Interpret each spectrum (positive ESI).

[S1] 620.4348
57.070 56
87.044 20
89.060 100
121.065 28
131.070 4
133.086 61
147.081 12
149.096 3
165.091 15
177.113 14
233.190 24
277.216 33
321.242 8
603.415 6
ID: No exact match. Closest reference: Nonoxynol-9, CCCCCCCCCc1ccc(OCCOCCOCCOCCOCCOCCOCCOCCOCCO)cc1 ([M+NH4]+ 634.4525), shifted by -14.0157 (-CH2). Formula C32H58O10, [M+NH4]+. Most simply one CH2 fewer (demethylated form or lower homolog), position undetermined. The formula is firmer than the structure. Retention time: 384 s.
Assigned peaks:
  m/z 57.070 C4H9+
  m/z 87.044 C4H7O2+
  m/z 89.060 C4H9O2+
  m/z 121.065 C8H9O+
  m/z 131.070 C6H11O3+
  m/z 133.086 C6H13O3+
  m/z 147.081 C10H11O+
  m/z 149.096 C10H13O+
  m/z 165.091 C10H13O2+
  m/z 177.113 C8H17O4+
  m/z 233.190 C16H25O+
  m/z 277.216 C18H29O2+
  m/z 321.242 C20H33O3+
  m/z 603.415 C32H59O10+ (loss of NH3)

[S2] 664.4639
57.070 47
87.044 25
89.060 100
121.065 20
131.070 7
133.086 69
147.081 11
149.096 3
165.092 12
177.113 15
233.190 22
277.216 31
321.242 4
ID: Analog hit: Nonoxynol-9 | CCCCCCCCCc1ccc(OCCOCCOCCOCCOCCOCCOCCOCCOCCO)cc1 | [M+NH4]+ | delta +30.0106 | +CH2O. So [M+NH4]+ of C34H62O11. The formula is firmer than the structure. Retention time: 386 s.
Assigned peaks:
  m/z 57.070 C4H9+
  m/z 87.044 C4H7O2+
  m/z 89.060 C4H9O2+
  m/z 121.065 C8H9O+
  m/z 131.070 C6H11O3+
  m/z 133.086 C6H13O3+
  m/z 147.081 C10H11O+
  m/z 149.096 C10H13O+
  m/z 165.092 C10H13O2+
  m/z 177.113 C8H17O4+
  m/z 277.216 C18H29O2+
  m/z 321.242 C20H33O3+

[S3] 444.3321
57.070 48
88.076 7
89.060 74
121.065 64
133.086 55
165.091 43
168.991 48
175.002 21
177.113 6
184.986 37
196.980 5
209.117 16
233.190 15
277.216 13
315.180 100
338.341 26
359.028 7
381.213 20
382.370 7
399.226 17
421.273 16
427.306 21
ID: Ion formula C24H46NO6+; adduct and structure open. Retention time: 389 s.
Assigned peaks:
  m/z 57.070 C4H9+
  m/z 121.065 C8H9O+
  m/z 165.091 C10H13O2+
  m/z 209.117 C12H17O3+
  m/z 233.190 C16H25O+
  m/z 315.180 C16H27O6+ (loss of C8H19N)
  m/z 338.341 C22H44NO+ (loss of C2H2O5)
  m/z 427.306 C24H43O6+ (loss of NH3)

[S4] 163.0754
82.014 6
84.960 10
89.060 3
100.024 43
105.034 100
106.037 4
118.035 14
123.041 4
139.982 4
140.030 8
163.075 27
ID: Ion formula C10H11O2+; adduct and structure open. Retention time: 391 s.
Chance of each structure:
  Benzoylacetone, CC(=O)CC(=O)c1ccccc1 as [M+H]+ (0.30)
  Allyl benzoate, C=CCOC(=O)c1ccccc1 as [M+H]+ (0.07)
  3-hydroxypropyl benzoate, O=C(OCCCO)c1ccccc1 as [M+H-H2O]+ (0.05)
  2-hydroxypropyl benzoate, CC(O)COC(=O)c1ccccc1 as [M+H-H2O]+ (0.04)
  none of these (0.54)
Assigned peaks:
  m/z 105.034 C7H5O+ (loss of C3H6O)
  m/z 163.075 C10H11O2+ precursor

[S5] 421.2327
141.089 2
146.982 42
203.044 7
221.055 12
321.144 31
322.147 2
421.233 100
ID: Likely formula C18H39O7P ([M+Na]+, ion C18H39NaO7P+). Likely class: Organic phosphoric acids and derivatives. Retention time: 391 s.
Assigned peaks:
  m/z 141.089 C6H14NaO2+
  m/z 146.982 C2H5NaO4P+
  m/z 203.044 C6H13NaO4P+
  m/z 221.055 C6H15NaO5P+
  m/z 321.144 C12H27NaO6P+ (loss of C6H12O)
  m/z 421.233 C18H39NaO7P+ precursor

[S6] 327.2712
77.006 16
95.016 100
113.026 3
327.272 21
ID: Unknown. Retention time: 395 s.

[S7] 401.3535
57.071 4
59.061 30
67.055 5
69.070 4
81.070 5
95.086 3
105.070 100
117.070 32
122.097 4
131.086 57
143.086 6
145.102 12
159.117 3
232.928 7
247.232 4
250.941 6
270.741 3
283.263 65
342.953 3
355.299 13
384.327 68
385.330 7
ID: Ion formula C26H45N2O+; adduct and structure open. Retention time: 395 s.
Assigned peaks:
  m/z 57.071 C4H9+
  m/z 59.061 C2H7N2+
  m/z 67.055 C5H7+
  m/z 69.070 C5H9+
  m/z 81.070 C6H9+
  m/z 105.070 C8H9+
  m/z 117.070 C9H9+
  m/z 122.097 C8H12N+
  m/z 131.086 C10H11+
  m/z 143.086 C11H11+
  m/z 145.102 C11H13+
  m/z 355.299 C25H39O+ (loss of CH6N2)
  m/z 384.327 C26H42NO+ (loss of NH3)

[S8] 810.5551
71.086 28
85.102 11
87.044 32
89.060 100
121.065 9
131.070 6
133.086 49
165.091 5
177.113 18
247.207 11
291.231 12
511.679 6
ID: Likely formula C41H76O14 ([M+NH4]+, ion C41H80NO14+). Likely class: Phenol ethers. Retention time: 406 s.
Chance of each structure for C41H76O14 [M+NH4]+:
  CCCCCCCCCc1ccc(OCCOCCOCCOCCOCCOCCOCCOCCOCCOCCOCCOCCOCCO)cc1 (0.44)
  CCCCCC(C)(CC)c1ccc(OCCOCCOCCOCCOCCOCCOCCOCCOCCOCCOCCOCCOCCO)cc1 (0.04)
  CCCCCCC(C)(C)c1ccc(OCCOCCOCCOCCOCCOCCOCCOCCOCCOCCOCCOCCOCCO)cc1 (0.04)
  CCC(C)CCC(CC)c1ccc(OCCOCCOCCOCCOCCOCCOCCOCCOCCOCCOCCOCCOCCO)cc1 (0.03)
  none of these (0.45)
Assigned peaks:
  m/z 71.086 C5H11+
  m/z 85.102 C6H13+
  m/z 87.044 C4H7O2+
  m/z 89.060 C4H9O2+
  m/z 121.065 C8H9O+
  m/z 131.070 C6H11O3+
  m/z 133.086 C6H13O3+
  m/z 165.091 C10H13O2+
  m/z 177.113 C8H17O4+
  m/z 247.207 C17H27O+
  m/z 291.231 C19H31O2+

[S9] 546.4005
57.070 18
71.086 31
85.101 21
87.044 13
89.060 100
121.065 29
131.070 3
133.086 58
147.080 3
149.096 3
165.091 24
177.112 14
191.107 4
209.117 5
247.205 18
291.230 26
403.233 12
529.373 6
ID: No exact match. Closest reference: Nonoxynol-9, CCCCCCCCCc1ccc(OCCOCCOCCOCCOCCOCCOCCOCCOCCO)cc1 ([M+NH4]+ 634.4525), shifted by -88.0524 (-C4H8O2). That gives C29H52O8 ([M+NH4]+). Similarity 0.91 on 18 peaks. Retention time: 410 s.
Assigned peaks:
  m/z 57.070 C4H9+
  m/z 71.086 C5H11+
  m/z 85.101 C6H13+
  m/z 87.044 C4H7O2+
  m/z 121.065 C8H9O+
  m/z 131.070 C6H11O3+
  m/z 147.080 C10H11O+
  m/z 149.096 C10H13O+
  m/z 165.091 C10H13O2+
  m/z 191.107 C12H15O2+
  m/z 209.117 C12H17O3+
  m/z 247.205 C17H27O+
  m/z 291.230 C19H31O2+
  m/z 403.233 C20H35O8+ (loss of C9H21N)
  m/z 529.373 C29H53O8+ (loss of NH3)

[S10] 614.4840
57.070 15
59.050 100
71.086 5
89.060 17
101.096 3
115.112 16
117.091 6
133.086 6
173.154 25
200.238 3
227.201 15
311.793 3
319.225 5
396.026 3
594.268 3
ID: Likely formula C31H64O10 ([M+NH4]+, ion C31H68NO10+). Likely class: Organooxygen compounds. Retention time: 415 s.
Chance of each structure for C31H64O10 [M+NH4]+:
  CCCCOCC(C)OCC(C)OCC(C)OCC(C)OCC(C)OCC(C)OCC(C)OCC(C)OCC(C)O (0.46)
  CCCCOC(C)COC(C)COC(C)COC(C)COC(C)COC(C)COC(C)COC(C)COC(C)CO (0.09)
  none of these (0.45)
Assigned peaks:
  m/z 57.070 C4H9+
  m/z 59.050 C3H7O+
  m/z 71.086 C5H11+
  m/z 89.060 C4H9O2+
  m/z 115.112 C7H15O+
  m/z 117.091 C6H13O2+
  m/z 133.086 C6H13O3+
  m/z 173.154 C10H21O2+
  m/z 227.201 C14H27O2+
  m/z 319.225 C20H31O3+

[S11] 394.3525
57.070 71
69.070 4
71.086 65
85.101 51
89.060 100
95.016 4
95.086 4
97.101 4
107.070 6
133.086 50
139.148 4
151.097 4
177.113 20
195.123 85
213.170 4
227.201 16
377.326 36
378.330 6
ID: Likely formula C21H44O5 ([M+NH4]+, ion C21H48NO5+). Retention time: 421 s.
Chance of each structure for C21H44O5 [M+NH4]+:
  2-[2-[2-(2-tridecoxyethoxy)ethoxy]ethoxy]ethanol, CCCCCCCCCCCCCOCCOCCOCCOCCO (0.30)
  2-[2-[2-[2-(11-methyldodecoxy)ethoxy]ethoxy]ethoxy]ethanol, CC(C)CCCCCCCCCCOCCOCCOCCOCCO (0.05)
  none of these (0.65)
Assigned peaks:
  m/z 57.070 C4H9+
  m/z 71.086 C5H11+
  m/z 85.101 C6H13+
  m/z 107.070 C4H11O3+
  m/z 195.123 C8H19O5+ (loss of C13H29N)
  m/z 377.326 C21H45O5+ (loss of NH3)

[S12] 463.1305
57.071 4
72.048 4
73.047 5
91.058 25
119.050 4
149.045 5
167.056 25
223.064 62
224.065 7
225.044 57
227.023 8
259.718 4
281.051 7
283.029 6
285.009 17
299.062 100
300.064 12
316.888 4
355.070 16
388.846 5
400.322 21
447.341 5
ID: Ion formula C23H22F3N2O3S+; adduct and structure open. Retention time: 424 s.
Assigned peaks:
  m/z 91.058 C4H11S+

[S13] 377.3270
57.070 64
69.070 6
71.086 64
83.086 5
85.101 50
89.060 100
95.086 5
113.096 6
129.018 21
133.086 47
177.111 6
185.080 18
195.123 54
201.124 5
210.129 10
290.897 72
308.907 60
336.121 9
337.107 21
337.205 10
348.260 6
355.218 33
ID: Likely formula C21H44O5 ([M+H]+, ion C21H45O5+). Likely class: Organooxygen compounds. Retention time: 425 s.
Chance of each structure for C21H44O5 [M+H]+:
  2-[2-[2-(2-tridecoxyethoxy)ethoxy]ethoxy]ethanol, CCCCCCCCCCCCCOCCOCCOCCOCCO (0.38)
  none of these (0.62)
Assigned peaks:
  m/z 57.070 C4H9+
  m/z 69.070 C5H9+
  m/z 71.086 C5H11+
  m/z 83.086 C6H11+
  m/z 85.101 C6H13+
  m/z 95.086 C7H11+
  m/z 113.096 C7H13O+
  m/z 195.123 C8H19O5+ (loss of C13H26)

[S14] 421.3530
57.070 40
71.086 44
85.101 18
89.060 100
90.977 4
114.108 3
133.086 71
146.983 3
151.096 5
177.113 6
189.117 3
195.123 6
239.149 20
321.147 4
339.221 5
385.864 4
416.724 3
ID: Likely formula C23H48O6 ([M+H]+, ion C23H49O6+). Likely class: Organooxygen compounds. Retention time: 431 s.
Chance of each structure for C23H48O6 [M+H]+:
  2-[2-[2-[2-(2-tridecoxyethoxy)ethoxy]ethoxy]ethoxy]ethanol, CCCCCCCCCCCCCOCCOCCOCCOCCOCCO (0.48)
  none of these (0.52)
Assigned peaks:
  m/z 57.070 C4H9+
  m/z 71.086 C5H11+
  m/z 85.101 C6H13+
  m/z 151.096 C6H15O4+
  m/z 195.123 C8H19O5+
  m/z 239.149 C10H23O6+ (loss of C13H26)

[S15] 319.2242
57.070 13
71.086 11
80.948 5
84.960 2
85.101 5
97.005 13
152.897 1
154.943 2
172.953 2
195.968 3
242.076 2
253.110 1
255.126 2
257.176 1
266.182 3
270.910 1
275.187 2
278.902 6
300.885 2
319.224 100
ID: Ion formula C18H32NaO3+; adduct and structure open. This ion alone may not settle the call. Retention time: 434 s.
Assigned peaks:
  m/z 57.070 C4H9+
  m/z 71.086 C5H11+
  m/z 85.101 C6H13+
  m/z 319.224 C18H32NaO3+ precursor

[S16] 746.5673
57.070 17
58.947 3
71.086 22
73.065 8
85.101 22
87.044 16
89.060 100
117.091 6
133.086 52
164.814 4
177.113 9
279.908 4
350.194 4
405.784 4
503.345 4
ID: Likely formula C37H76O13 ([M+NH4]+, ion C37H80NO13+). Likely class: Organooxygen compounds. Retention time: 439 s.
Chance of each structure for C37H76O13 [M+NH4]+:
  CCCCCCCCCCCCCOCCOCCOCCOCCOCCOCCOCCOCCOCCOCCOCCOCCO (0.30)
  CC(C)CCCCCCCCCCOCCOCCOCCOCCOCCOCCOCCOCCOCCOCCOCCOCCO (0.06)
  none of these (0.64)
Assigned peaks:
  m/z 57.070 C4H9+
  m/z 71.086 C5H11+
  m/z 73.065 C4H9O+
  m/z 85.101 C6H13+
  m/z 87.044 C4H7O2+
  m/z 89.060 C4H9O2+
  m/z 117.091 C6H13O2+
  m/z 133.086 C6H13O3+
  m/z 177.113 C8H17O4+

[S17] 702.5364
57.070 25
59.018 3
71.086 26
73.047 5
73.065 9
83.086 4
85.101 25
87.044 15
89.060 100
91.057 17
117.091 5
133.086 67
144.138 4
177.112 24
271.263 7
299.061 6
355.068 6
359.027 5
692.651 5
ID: Likely formula C35H72O12 ([M+NH4]+, ion C35H76NO12+). Retention time: 440 s.
Chance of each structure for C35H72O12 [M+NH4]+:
  CCCCCCCCCCCCCOCCOCCOCCOCCOCCOCCOCCOCCOCCOCCOCCO (0.30)
  CC(C)CCCCCCCCCCOCCOCCOCCOCCOCCOCCOCCOCCOCCOCCOCCO (0.08)
  none of these (0.62)
Assigned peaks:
  m/z 57.070 C4H9+
  m/z 71.086 C5H11+
  m/z 73.065 C4H9O+
  m/z 83.086 C6H11+
  m/z 85.101 C6H13+
  m/z 87.044 C4H7O2+
  m/z 89.060 C4H9O2+
  m/z 117.091 C6H13O2+
  m/z 133.086 C6H13O3+
  m/z 177.112 C8H17O4+
  m/z 271.263 C17H35O2+

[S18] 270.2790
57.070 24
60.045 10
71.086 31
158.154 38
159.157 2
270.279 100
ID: Likely formula C17H35NO ([M+H]+, ion C17H36NO+). Retention time: 464 s.
Chance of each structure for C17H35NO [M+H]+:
  N,N-bis(2-ethylhexyl)formamide, CCCCC(CC)CN(C=O)CC(CC)CCCC (0.24)
  N,N-dioctylformamide, CCCCCCCCN(C=O)CCCCCCCC (0.06)
  N-octylnonanamide, CCCCCCCCNC(=O)CCCCCCCC (0.04)
  none of these (0.66)
Assigned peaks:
  m/z 57.070 C4H9+
  m/z 60.045 C2H6NO+
  m/z 71.086 C5H11+ (loss of C12H25NO)
  m/z 158.154 C9H20NO+ (loss of C8H16)
  m/z 270.279 C17H36NO+ precursor

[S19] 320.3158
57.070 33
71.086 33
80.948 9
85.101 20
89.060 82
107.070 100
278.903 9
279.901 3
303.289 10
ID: Likely formula C18H38O3 ([M+NH4]+, ion C18H42NO3+). Retention time: 473 s.
Chance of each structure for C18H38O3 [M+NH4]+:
  2-(2-tetradecoxyethoxy)ethanol, CCCCCCCCCCCCCCOCCOCCO (0.50)
  none of these (0.50)
Assigned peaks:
  m/z 57.070 C4H9+
  m/z 71.086 C5H11+
  m/z 85.101 C6H13+
  m/z 107.070 C4H11O3+
  m/z 303.289 C18H39O3+ (loss of NH3)

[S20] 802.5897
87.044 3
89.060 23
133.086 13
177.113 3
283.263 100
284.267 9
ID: Likely formula C40H80O14 ([M+NH4]+, ion C40H84NO14+). Retention time: 477 s.
Chance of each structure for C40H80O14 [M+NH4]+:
  CCCCCCCCCCCCCCCC(=O)OCCOCCOCCOCCOCCOCCOCCOCCOCCOCCOCCOCCO (0.56)
  none of these (0.44)
Assigned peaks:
  m/z 89.060 C4H9O2+
  m/z 133.086 C6H13O3+
  m/z 283.263 C18H35O2+

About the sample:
Instrument: Q Exactive
Study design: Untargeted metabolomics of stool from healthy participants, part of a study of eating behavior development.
Method: C18 RP-UHPLC, Q Exactive, positive mode
Run type: standard
Title: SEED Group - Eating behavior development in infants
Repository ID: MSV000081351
